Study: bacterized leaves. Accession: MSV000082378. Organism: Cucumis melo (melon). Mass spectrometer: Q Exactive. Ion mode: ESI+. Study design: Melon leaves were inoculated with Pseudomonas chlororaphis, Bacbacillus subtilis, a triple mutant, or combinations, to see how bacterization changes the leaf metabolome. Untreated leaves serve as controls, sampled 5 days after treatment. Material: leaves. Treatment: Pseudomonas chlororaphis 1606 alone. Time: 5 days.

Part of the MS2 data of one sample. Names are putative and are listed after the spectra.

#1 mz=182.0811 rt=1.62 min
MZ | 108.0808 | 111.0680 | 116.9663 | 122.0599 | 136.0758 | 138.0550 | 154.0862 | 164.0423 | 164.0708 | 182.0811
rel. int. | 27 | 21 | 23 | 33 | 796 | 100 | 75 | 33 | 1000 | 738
assignment | - | - | - | - | C8H10NO+ (loss of CH2O2) | C7H8NO2+ (loss of C2H4O) | C8H12NO2+ (loss of CO) | - | C9H10NO2+ (loss of H2O) | C9H12NO3+ precursor
#2 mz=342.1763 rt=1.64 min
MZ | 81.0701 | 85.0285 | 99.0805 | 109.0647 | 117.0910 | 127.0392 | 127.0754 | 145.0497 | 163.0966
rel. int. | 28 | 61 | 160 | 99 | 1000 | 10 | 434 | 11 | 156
assignment | - | C4H5O2+ | C6H11O+ | C7H9O+ | C6H13O2+ | - | C7H11O2+ | - | C7H15O4+
#3 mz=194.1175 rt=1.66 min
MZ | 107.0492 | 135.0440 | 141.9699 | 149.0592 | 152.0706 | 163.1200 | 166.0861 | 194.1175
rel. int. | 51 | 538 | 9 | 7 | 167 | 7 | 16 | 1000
assignment | C7H7O+ (loss of C4H9NO) | C8H7O2+ (loss of C3H9N) | - | - | C8H10NO2+ (loss of C3H6) | - | - | C11H16NO2+ precursor
#4 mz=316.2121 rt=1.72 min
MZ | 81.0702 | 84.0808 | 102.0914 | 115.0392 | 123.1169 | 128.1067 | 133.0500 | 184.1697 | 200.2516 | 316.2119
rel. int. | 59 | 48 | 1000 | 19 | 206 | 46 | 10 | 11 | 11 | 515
assignment | C6H9+ | C5H10N+ | C5H12NO+ | - | C9H15+ | C7H14NO+ | - | - | - | C16H30NO5+ precursor
#5 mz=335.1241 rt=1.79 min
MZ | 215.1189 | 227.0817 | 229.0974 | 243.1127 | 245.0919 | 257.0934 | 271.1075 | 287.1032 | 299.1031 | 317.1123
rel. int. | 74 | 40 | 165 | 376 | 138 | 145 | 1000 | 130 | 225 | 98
assignment | C13H15N2O+ | - | C13H13N2O2+ | C14H15N2O2+ (loss of C2H4O4) | C13H13N2O3+ (loss of C3H6O3) | - | C15H15N2O3+ (loss of CH2O2 + H2O) | C15H15N2O4+ (loss of CH4O2) | C16H15N2O4+ (loss of 2 H2O) | C16H17N2O5+ (loss of H2O)
#6 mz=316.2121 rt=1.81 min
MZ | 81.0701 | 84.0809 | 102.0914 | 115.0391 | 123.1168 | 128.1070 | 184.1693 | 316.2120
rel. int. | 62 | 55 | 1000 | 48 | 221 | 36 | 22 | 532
assignment | C6H9+ | C5H10N+ | C5H12NO+ | C5H7O3+ | C9H15+ | - | - | C16H30NO5+ precursor
#7 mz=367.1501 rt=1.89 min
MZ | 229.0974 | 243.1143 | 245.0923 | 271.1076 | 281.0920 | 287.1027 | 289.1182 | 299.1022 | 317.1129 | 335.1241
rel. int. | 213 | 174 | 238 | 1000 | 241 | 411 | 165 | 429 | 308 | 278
assignment | C13H13N2O2+ | - | C13H13N2O3+ | C15H15N2O3+ (loss of C2H8O4) | C16H13N2O3+ (loss of CH10O4) | C15H15N2O4+ (loss of C2H8O3) | C15H17N2O4+ (loss of C2H6O3) | C16H15N2O4+ (loss of CH8O3) | C16H17N2O5+ (loss of CH6O2) | C16H19N2O6+ (loss of CH4O)
#8 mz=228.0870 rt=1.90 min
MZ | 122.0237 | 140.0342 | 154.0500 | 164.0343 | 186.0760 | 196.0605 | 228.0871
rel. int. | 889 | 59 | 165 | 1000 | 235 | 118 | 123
assignment | C6H4NO2+ | C6H6NO3+ (loss of C4H8O2) | C7H8NO3+ (loss of C3H6O2) | C8H6NO3+ (loss of C2H8O2) | C8H12NO4+ (loss of C2H2O) | C9H10NO4+ (loss of CH4O) | C10H14NO5+ precursor
#9 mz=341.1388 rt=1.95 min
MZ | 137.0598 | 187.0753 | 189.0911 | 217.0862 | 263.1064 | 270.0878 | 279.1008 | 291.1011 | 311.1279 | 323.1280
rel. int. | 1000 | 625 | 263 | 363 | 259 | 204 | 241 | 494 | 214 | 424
assignment | C8H9O2+ | C12H11O2+ | C12H13O2+ | C13H13O3+ | C18H15O2+ (loss of C2H6O3) | C16H14O4+• | C18H15O3+ (loss of C2H6O2) | C19H15O3+ (loss of CH6O2) | C19H19O4+ (loss of CH2O) | C20H19O4+ (loss of H2O)
#10 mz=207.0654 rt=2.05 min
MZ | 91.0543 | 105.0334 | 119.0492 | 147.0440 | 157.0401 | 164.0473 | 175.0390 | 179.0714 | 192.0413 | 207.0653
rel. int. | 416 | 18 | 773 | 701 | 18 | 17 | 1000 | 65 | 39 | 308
assignment | C7H7+ | - | C8H7O+ (loss of C3H4O3) | C9H7O2+ (loss of C2H4O2) | - | - | C10H7O3+ (loss of CH4O) | - | - | C11H11O4+ precursor
#11 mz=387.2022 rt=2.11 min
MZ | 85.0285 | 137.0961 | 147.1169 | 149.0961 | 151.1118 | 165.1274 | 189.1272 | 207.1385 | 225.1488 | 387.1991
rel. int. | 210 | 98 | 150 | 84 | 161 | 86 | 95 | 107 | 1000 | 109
assignment | C4H5O2+ | C9H13O+ | C11H15+ | C10H13O+ | - | C11H17O+ | C13H17O+ | C13H19O2+ | C13H21O3+ | C19H31O8+ precursor
#12 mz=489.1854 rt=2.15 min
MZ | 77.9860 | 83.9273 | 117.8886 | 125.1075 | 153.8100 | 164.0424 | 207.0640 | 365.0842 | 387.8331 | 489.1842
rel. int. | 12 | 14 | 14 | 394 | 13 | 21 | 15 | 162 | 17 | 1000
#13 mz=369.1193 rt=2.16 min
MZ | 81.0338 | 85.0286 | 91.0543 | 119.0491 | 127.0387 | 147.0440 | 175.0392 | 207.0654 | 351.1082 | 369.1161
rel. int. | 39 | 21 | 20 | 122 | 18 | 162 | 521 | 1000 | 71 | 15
assignment | - | - | - | C8H7O+ | - | C9H7O2+ | C10H7O3+ | C11H11O4+ | C17H19O8+ (loss of H2O) | C17H21O9+ precursor
#14 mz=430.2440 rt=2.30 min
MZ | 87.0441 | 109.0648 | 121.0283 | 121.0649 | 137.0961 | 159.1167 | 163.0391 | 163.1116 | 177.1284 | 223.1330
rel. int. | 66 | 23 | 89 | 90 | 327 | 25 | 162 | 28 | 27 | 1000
assignment | C4H7O2+ | - | C7H5O2+ | C8H9O+ | C9H13O+ | - | C9H7O3+ | - | - | C13H19O3+
#15 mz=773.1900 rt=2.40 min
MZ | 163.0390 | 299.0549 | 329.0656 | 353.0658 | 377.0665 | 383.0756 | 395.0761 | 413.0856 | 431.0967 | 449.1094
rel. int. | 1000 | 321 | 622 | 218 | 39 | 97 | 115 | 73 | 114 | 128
assignment | C9H7O3+ | C16H11O6+ | C17H13O7+ | C19H13O7+ | - | C20H15O8+ | C21H15O8+ | C21H17O9+ | C21H19O10+ | C21H21O11+
#16 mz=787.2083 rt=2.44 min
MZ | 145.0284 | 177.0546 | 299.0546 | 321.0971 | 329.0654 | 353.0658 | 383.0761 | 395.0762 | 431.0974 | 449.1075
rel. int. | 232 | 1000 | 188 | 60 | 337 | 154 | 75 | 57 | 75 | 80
assignment | C9H5O2+ | C10H9O3+ | C16H11O6+ | C16H17O7+ | C17H13O7+ | C19H13O7+ | C20H15O8+ | C21H15O8+ | C21H19O10+ | C21H21O11+
#17 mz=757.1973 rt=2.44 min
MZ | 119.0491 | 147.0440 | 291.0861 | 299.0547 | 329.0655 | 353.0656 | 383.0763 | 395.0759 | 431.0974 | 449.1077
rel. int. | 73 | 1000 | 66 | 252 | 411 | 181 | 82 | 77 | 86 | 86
assignment | C8H7O+ | C9H7O2+ | C15H15O6+ | C16H11O6+ | C17H13O7+ | C19H13O7+ | C20H15O8+ | C21H15O8+ | C21H19O10+ | C21H21O11+
#18 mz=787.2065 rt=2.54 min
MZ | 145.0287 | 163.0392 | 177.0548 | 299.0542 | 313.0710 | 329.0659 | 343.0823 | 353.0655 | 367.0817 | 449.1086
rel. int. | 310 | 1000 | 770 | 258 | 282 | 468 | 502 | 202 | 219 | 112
assignment | C9H5O2+ | C9H7O3+ | C10H9O3+ | C16H11O6+ | C17H13O6+ | C17H13O7+ | C18H15O7+ | C19H13O7+ | C20H15O7+ | C21H21O11+
#19 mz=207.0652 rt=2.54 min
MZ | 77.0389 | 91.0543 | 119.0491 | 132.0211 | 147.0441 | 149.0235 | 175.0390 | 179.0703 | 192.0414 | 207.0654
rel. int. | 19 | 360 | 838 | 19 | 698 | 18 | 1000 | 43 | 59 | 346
assignment | - | C7H7+ | C8H7O+ (loss of C3H4O3) | - | C9H7O2+ (loss of C2H4O2) | - | C10H7O3+ (loss of CH4O) | C10H11O3+ (loss of CO) | - | C11H11O4+ precursor
#20 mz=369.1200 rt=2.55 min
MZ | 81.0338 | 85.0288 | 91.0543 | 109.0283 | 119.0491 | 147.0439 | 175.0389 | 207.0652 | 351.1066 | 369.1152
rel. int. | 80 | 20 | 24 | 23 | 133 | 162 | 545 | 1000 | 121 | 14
assignment | C5H5O+ | - | - | - | C8H7O+ | C9H7O2+ | C10H7O3+ | C11H11O4+ | C17H19O8+ (loss of H2O) | C17H21O9+ precursor

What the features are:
1 (182.0811): Ion formula C9H12NO3+; adduct and structure open.
2 (342.1763): C13H28NO9+; most likely C13H24O9 as [M+NH4]+. No structure assigned.
3 (194.1175): Ion formula C11H16NO2+; adduct and structure open.
Candidates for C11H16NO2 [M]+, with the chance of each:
  (4-carboxyphenyl)methyl-trimethylazanium, C[N+](C)(C)Cc1ccc(C(=O)O)cc1, p=15%
  C[N+](C)(C)CC(=O)c1ccc(O)cc1 (in silico), p=7%
  none of these, p=78%
4 (316.2121): C16H30NO5+; most likely C16H29NO5 as [M+H]+. No structure assigned. Likely class: Fatty Acyls.
Candidates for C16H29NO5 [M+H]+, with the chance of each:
  COC(=O)CCC(=O)OCCN1C(C)(C)CC(O)CC1(C)C, p=11%
  CC1(C)CC(OC(=O)CCCC(=O)O)CC(C)(C)N1CCO (in silico), p=3%
  COC(=O)CCC(=O)OC1CC(C)(C)N(CCO)C(C)(C)C1 (in silico), p=3%
  none of these, p=83%
5 (335.1241): Ion formula C16H19N2O6+; adduct and structure open.
6 (316.2121): C16H30NO5+; most likely C16H29NO5 as [M+H]+. No structure assigned. Likely class: Fatty Acyls.
Candidates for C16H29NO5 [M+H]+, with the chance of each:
  COC(=O)CCC(=O)OCCN1C(C)(C)CC(O)CC1(C)C, p=11%
  CC1(C)CC(OC(=O)CCCC(=O)O)CC(C)(C)N1CCO (in silico), p=3%
  COC(=O)CCC(=O)OC1CC(C)(C)N(CCO)C(C)(C)C1 (in silico), p=3%
  none of these, p=83%
7 (367.1501): C17H23N2O7+; most likely C17H22N2O7 as [M+H]+. No structure assigned.
8 (228.0870): C10H14NO5+; most likely C10H13NO5 as [M+H]+. No structure assigned.
9 (341.1388): Ion formula C20H21O5+; adduct and structure open.
10 (207.0654): Ion formula C11H11O4+; adduct and structure open.
11 (387.2022): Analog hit: Megastigm-5-en-4-one 9-glucoside | CC1=C(CCC(C)OC2OC(CO)C(O)C(O)C2O)C(C)(C)CCC1=O | [M+H]+ | delta +13.9793 | +O -H2. Likely C19H30O8, observed as [M+H]+. The link is tentative.
12 (489.1854): Unassigned.
13 (369.1193): Ion formula C17H21O9+; adduct and structure open. Likely class: Cinnamic acids and derivatives.
14 (430.2440): Ion formula probably C21H36NO8+.
15 (773.1900): C36H37O19+; most likely C36H36O19 as [M+H]+. No structure assigned. Likely class: Flavonoids.
Candidates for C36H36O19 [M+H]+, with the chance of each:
  O=C(C=Cc1ccc(O)c(O)c1)OCC1OC(OC2C(c3c(O)cc4oc(-c5ccc(O)c(O)c5)cc(=O)c4c3O)OC(CO)C(O)C2O)C(O)C(O)C1O (in silico), p=14%
  O=C(C=Cc1ccc(O)c(O)c1)OCC1OC(Oc2cc3oc(-c4ccc(O)c(O)c4)cc(=O)c3c(O)c2C2OC(CO)C(O)C(O)C2O)C(O)C(O)C1O (in silico), p=6%
  none of these, p=80%
16 (787.2083): [M+H]+ of C37H38O19: COc1cc(C=CC(=O)OCC2OC(OC3C(c4c(O)cc5oc(-c6ccc(O)c(O)c6)cc(=O)c5c4O)OC(CO)C(O)C3O)C(O)C(O)C2O)ccc1O, or an isomer much like it. Likely class: Flavonoids.
Candidates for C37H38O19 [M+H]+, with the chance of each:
  COc1cc(C=CC(=O)OCC2OC(OC3C(c4c(O)cc5oc(-c6ccc(O)c(O)c6)cc(=O)c5c4O)OC(CO)C(O)C3O)C(O)C(O)C2O)ccc1O, p=19%
  7-O-(6-feruoylglucosyl)isoorientin, COc1cc(C=CC(=O)OCC2OC(Oc3cc4oc(-c5ccc(O)c(O)c5)cc(=O)c4c(O)c3C3OC(CO)C(O)C(O)C3O)C(O)C(O)C2O)ccc1O, p=8%
  none of these, p=73%
17 (757.1973): [M+H]+ of C36H36O18: Isoorientin 2''-[p-coumaroyl-(->6)-glucoside], O=C(C=Cc1ccc(O)cc1)OCC1OC(OC2C(c3c(O)cc4oc(-c5ccc(O)c(O)c5)cc(=O)c4c3O)OC(CO)C(O)C2O)C(O)C(O)C1O, or an isomer much like it.
Candidates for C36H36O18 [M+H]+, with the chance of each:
  Isoorientin 2''-[p-coumaroyl-(->6)-glucoside], O=C(C=Cc1ccc(O)cc1)OCC1OC(OC2C(c3c(O)cc4oc(-c5ccc(O)c(O)c5)cc(=O)c4c3O)OC(CO)C(O)C2O)C(O)C(O)C1O, p=10%
  O=C(C=Cc1ccc(O)cc1)OCC1OC(Oc2cc3oc(-c4ccc(O)c(O)c4)cc(=O)c3c(O)c2C2OC(CO)C(O)C(O)C2O)C(O)C(O)C1O (in silico), p=7%
  none of these, p=83%
18 (787.2065): C37H39O19+; most likely C37H38O19 as [M+H]+. No structure assigned.
Candidates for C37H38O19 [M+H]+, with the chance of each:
  COc1cc(-c2cc(=O)c3c(O)c(C4OC(CO)C(O)C(O)C4OC4OC(COC(=O)C=Cc5ccc(O)c(O)c5)C(O)C(O)C4O)c(O)cc3o2)ccc1O (in silico), p=9%
  COc1cc2oc(-c3ccc(O)c(O)c3)cc(=O)c2c(O)c1C1OC(CO)C(O)C(O)C1OC1OC(COC(=O)C=Cc2ccc(O)c(O)c2)C(O)C(O)C1O (in silico), p=6%
  none of these, p=85%
19 (207.0652): Ion formula C11H11O4+; adduct and structure open. Likely class: Cinnamic acids and derivatives.
20 (369.1200): Ion formula C17H21O9+; adduct and structure open.
